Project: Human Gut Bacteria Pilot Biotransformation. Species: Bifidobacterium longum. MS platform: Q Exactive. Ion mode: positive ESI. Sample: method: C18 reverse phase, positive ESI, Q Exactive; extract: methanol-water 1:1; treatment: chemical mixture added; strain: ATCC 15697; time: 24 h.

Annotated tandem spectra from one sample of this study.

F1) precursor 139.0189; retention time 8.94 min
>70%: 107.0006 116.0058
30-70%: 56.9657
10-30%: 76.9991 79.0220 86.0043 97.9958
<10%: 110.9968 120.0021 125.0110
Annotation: No annotation.

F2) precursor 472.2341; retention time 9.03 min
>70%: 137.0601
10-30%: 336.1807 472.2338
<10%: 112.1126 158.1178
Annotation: Tentative composition C26H34NO7+. Estimated probability 0.63.
Fragment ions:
- 112.1126: C7H14N+
- 137.0601: C8H9O2+
- 158.1178: C8H16NO2+
- 336.1807: C18H26NO5+
- 472.2338: C26H34NO7+ precursor

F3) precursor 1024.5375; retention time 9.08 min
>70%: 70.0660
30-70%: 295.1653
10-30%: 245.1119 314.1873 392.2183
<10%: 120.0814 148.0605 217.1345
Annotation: No confident match or formula.

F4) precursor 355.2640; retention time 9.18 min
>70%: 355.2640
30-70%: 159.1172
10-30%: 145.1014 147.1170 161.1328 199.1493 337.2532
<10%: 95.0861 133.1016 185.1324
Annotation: Ion formula C24H35O2+; adduct and structure open. May be an in-source fragment. Estimated probability 1.00.
Fragment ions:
- 95.0861: C7H11+
- 133.1016: C10H13+
- 145.1014: C11H13+
- 147.1170: C11H15+
- 159.1172: C12H15+
- 161.1328: C12H17+
- 185.1324: C14H17+
- 199.1493: C15H19+
- 337.2532: C24H33O+
- 355.2640: C24H35O2+ precursor

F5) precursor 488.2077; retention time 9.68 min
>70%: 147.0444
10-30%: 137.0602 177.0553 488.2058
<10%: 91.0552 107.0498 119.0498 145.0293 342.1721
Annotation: Ion formula C29H30NO6+; adduct and structure open. Estimated probability 0.91.
Fragment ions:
- 91.0552: C7H7+
- 107.0498: C7H7O+
- 119.0498: C8H7O+
- 137.0602: C8H9O2+
- 145.0293: C9H5O2+
- 147.0444: C9H7O2+
- 177.0553: C10H9O3+
- 342.1721: C20H24NO4+
- 488.2058: C29H30NO6+ precursor

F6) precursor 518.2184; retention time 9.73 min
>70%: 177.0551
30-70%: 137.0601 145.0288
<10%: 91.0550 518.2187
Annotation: Best formula C30H31NO7 as [M+H]+; not identified further.
Fragment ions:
- 91.0550: C7H7+
- 137.0601: C8H9O2+
- 145.0288: C9H5O2+
- 177.0551: C10H9O3+
- 518.2187: C30H32NO7+ precursor

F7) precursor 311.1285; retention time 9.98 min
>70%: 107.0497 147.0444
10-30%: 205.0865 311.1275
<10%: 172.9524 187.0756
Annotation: Ion formula C19H19O4+; adduct and structure open. Class: Diarylheptanoids. Estimated probability 1.00.
Fragment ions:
- 107.0497: C7H7O+
- 147.0444: C9H7O2+
- 187.0756: C12H11O2+
- 205.0865: C12H13O3+
- 311.1275: C19H19O4+ precursor

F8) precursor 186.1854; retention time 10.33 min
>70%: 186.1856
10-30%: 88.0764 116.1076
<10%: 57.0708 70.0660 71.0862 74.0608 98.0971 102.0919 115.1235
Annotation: Ion C11H24NO+, likely [M+H]+ of C11H23NO; structure open. Estimated probability 0.98.
Fragment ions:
- 57.0708: C4H9+
- 70.0660: C4H8N+
- 71.0862: C5H11+
- 74.0608: C3H8NO+
- 88.0764: C4H10NO+
- 98.0971: C6H12N+
- 102.0919: C5H12NO+
- 116.1076: C6H14NO+
- 186.1856: C11H24NO+ precursor
